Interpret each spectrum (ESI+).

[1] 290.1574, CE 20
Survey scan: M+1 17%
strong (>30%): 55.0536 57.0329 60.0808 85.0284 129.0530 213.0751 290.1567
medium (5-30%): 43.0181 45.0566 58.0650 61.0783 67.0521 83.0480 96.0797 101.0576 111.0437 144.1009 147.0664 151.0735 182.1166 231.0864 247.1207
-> Lipid: CAR 6:1;O2 (C13H23NO6, [M+H]+). RT 5.1 min.

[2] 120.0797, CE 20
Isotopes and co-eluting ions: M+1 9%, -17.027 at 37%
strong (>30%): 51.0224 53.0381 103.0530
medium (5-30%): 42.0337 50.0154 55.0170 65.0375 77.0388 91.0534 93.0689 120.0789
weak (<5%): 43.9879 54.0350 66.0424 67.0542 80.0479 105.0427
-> Ion formula C8H10N+; adduct and structure open. Estimated probability 1.00. RT 5.1 min.

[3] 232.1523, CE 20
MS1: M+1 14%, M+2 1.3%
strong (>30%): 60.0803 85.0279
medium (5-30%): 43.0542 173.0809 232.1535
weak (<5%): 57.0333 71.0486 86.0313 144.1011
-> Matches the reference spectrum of CAR 4:0: C11H22NO4, ion [M]+. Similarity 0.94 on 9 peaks. RT 5.3 min.

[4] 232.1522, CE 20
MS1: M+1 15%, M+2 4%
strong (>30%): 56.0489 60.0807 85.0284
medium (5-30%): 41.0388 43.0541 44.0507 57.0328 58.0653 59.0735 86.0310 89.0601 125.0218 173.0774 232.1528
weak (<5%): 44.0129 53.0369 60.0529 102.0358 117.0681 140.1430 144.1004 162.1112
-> Ion formula C11H22NO4+; adduct and structure open. Class: Fatty Acyls. Estimated probability 1.00. RT 5.2 min.

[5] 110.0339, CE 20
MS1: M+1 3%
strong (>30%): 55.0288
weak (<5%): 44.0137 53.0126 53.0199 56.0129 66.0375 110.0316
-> Ion formula C4H4N3O+; adduct and structure open. Possibly formed in the source. Estimated probability 1.00. RT 5.2 min.

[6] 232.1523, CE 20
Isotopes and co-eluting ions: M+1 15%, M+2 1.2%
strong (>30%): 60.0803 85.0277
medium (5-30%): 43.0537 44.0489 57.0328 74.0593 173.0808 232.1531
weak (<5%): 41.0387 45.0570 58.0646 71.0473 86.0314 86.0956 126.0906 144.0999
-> CAR 4:0, C11H21NO4, [M+H]+ (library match). (acylcarnitine). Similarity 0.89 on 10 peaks. RT 5.2 min.

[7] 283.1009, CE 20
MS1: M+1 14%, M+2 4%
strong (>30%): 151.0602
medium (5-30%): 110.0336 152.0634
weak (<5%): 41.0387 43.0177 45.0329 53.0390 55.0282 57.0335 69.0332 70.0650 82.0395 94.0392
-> Assigned ions: 151.0602 C6H7N4O+, 110.0336 C4H4N3O+, 94.0392 C4H4N3+, 82.0395 C3H4N3+, 57.0335 C3H5O+, 55.0282 C2H3N2+. 1-Methylinosine, C11H14N4O5, [M+H]+, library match (level 2). SMILES C1(O)C(O)C(CO)OC1n1cnc2c(=O)n(C)cnc21. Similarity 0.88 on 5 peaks. RT 5.1 min.

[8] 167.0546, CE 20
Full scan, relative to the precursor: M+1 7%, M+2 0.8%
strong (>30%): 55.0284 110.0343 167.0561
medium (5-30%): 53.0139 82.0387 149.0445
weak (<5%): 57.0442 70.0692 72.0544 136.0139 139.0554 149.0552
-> Ion formula C6H7N4O2+; adduct and structure open. Class: Imidazopyrimidines. Estimated probability 1.00. RT 5.2 min.

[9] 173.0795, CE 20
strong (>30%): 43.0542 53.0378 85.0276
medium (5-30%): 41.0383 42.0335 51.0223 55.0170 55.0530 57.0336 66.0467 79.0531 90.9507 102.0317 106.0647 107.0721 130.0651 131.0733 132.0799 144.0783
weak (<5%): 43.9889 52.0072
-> Ion formula C8H13O4+; adduct and structure open. Possibly formed in the source. Estimated probability 1.00. RT 5.3 min.

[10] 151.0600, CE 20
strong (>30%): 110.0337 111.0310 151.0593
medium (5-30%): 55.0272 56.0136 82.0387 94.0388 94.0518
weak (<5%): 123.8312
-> Ion formula C6H7N4O+; adduct and structure open. Class: Imidazopyrimidines. Estimated probability 1.00. RT 5.1 min.

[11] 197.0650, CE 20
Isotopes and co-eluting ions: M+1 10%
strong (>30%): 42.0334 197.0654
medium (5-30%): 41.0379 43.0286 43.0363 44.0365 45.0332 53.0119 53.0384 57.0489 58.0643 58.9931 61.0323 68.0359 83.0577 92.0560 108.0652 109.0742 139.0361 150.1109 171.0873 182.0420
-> Ion formula C7H9N4O3+; adduct and structure open. Estimated probability 0.99. RT 5.1 min.
Structure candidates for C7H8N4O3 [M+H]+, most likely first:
6,8-dihydroxy-3,7-dimethylpurin-2-one, Cn1c(=O)[nH]c(=O)c2c1[nH]c(=O)n2C: 0.31
Cn1c(=O)n(C)c2c(=O)[nH]c(=O)[nH]c21: 0.05
1,7-dimethyluric acid, Cn1c(=O)[nH]c2[nH]c(=O)n(C)c2c1=O: 0.04
none of these: 0.60

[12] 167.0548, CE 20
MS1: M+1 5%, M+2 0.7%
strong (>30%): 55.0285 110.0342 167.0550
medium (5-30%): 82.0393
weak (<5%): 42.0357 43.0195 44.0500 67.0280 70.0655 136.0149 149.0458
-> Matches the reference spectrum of 1-Methylxanthine. Formula C6H6N4O2, ion [M+H]+, structure Cn1c(=O)[nH]c2nc[nH]c2c1=O. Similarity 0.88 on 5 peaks. RT 5.2 min.

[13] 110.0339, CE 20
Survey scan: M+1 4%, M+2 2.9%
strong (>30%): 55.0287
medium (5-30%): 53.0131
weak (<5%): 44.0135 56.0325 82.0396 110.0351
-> Assigned ions: 55.0287 C2H3N2+, 53.0131 C2HN2+. Ion formula C4H4N3O+; adduct and structure open. Possibly formed in the source. Estimated probability 1.00. RT 5.2 min.

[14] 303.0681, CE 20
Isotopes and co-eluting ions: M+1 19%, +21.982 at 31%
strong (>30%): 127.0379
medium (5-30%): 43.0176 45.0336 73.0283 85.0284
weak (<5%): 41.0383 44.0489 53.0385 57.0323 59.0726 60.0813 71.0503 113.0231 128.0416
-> Fragment formulas: 127.0379 C6H7O3+, 43.0176 C2H3O+. C12H15O9+; most likely C12H14O9 as [M+H]+. No structure assigned. Class: Organooxygen compounds. Estimated probability 0.97. RT 5.2 min.

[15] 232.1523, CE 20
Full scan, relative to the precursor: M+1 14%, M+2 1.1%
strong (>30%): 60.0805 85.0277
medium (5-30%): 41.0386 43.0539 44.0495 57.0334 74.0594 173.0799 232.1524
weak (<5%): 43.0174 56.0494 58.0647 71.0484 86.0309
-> Ion formula C11H22NO4+; adduct and structure open. Estimated probability 1.00. RT 5.2 min.

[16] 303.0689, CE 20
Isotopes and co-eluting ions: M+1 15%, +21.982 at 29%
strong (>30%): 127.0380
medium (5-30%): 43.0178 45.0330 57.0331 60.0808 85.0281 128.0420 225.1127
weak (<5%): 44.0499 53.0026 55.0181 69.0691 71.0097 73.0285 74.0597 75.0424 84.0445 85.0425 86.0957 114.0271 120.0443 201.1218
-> C12H15O9+; most likely C12H14O9 as [M+H]+. No structure assigned. Class: Organooxygen compounds. Estimated probability 0.95. RT 5.2 min.

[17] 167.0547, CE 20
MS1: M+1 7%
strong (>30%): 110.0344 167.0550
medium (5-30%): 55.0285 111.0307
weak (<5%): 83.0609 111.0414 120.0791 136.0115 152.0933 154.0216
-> Ion formula C6H7N4O2+; adduct and structure open. Class: Imidazopyrimidines. Estimated probability 1.00. RT 5.2 min.

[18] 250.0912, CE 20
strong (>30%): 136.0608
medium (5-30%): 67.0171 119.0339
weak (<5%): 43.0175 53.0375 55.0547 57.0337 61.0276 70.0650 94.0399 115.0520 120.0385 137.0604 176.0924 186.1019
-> Level 4: C10H12N5O3+. RT 5.1 min.

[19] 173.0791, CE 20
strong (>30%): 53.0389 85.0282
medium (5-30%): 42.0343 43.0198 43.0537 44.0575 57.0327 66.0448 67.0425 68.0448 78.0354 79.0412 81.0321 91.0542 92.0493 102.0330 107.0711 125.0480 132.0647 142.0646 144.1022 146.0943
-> Ion formula C8H13O4+; adduct and structure open. Possibly formed in the source. Estimated probability 0.94. RT 5.3 min.

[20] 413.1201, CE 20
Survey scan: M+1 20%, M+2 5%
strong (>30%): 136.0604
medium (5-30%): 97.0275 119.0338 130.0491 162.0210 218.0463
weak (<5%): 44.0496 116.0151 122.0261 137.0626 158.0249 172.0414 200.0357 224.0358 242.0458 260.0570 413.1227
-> C15H21N6O6S+; most likely C15H20N6O6S as [M+H]+. No structure assigned. Class: 5'-deoxyribonucleosides. Estimated probability 0.98. RT 5.1 min.
Structure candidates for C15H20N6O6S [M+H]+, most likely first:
CC(=O)NC(CSCC1OC(n2cnc3c(N)ncnc32)C(O)C1O)C(=O)O (in silico): 0.22
none of these: 0.78

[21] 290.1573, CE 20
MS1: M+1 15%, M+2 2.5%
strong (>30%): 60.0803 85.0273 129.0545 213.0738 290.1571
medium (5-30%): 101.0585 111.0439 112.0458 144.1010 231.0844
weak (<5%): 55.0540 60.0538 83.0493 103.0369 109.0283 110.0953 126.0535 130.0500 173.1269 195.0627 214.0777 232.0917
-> Fragment formulas: 85.0273 C4H5O2+, 60.0803 C3H10N+. Fragments are those of a acylcarnitine. Mass fits CAR 6:1;O2, C13H23NO6, as [M+H]+. Only the carbons, unsaturation and extra oxygens of the chain are known. RT 5.1 min.

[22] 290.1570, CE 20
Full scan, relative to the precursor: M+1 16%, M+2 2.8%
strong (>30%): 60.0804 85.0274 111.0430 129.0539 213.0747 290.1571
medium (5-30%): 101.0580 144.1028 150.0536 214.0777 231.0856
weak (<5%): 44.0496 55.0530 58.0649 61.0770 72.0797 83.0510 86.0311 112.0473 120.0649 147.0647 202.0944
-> acylcarnitine; CAR 6:1;O2; C13H23NO6; [M+H]+. The places of the oxygens and of any double bond are not determined. RT 5.1 min.

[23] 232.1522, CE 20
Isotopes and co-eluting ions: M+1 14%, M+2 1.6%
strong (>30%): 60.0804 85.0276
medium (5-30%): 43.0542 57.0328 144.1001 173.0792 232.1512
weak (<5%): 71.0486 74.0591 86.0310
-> Lipid CAR 4:0 (C11H22NO4, [M]+), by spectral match. (acylcarnitine). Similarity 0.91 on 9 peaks. RT 5.3 min.

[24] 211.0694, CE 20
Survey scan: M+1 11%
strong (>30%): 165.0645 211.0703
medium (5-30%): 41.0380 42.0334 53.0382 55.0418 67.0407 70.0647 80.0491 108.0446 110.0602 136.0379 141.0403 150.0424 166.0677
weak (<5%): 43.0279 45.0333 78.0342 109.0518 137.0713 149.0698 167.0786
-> C9H11N2O4+; most likely C9H10N2O4 as [M+H]+. No structure assigned. Estimated probability 0.96. RT 5.2 min.

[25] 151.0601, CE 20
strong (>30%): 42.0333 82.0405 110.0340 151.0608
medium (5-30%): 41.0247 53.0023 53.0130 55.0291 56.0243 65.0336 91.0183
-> Assigned ions: 110.0340 C4H4N3O+, 53.0023 C3HO+, 42.0333 C2H4N+. Ion formula C6H7N4O+; adduct and structure open. Estimated probability 1.00. RT 5.1 min.

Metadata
Source: Homo sapiens
Mass spectrometer: Bruker TIMS tof MS
Extract: FASP residue (concentrate)
Material: urine
Sample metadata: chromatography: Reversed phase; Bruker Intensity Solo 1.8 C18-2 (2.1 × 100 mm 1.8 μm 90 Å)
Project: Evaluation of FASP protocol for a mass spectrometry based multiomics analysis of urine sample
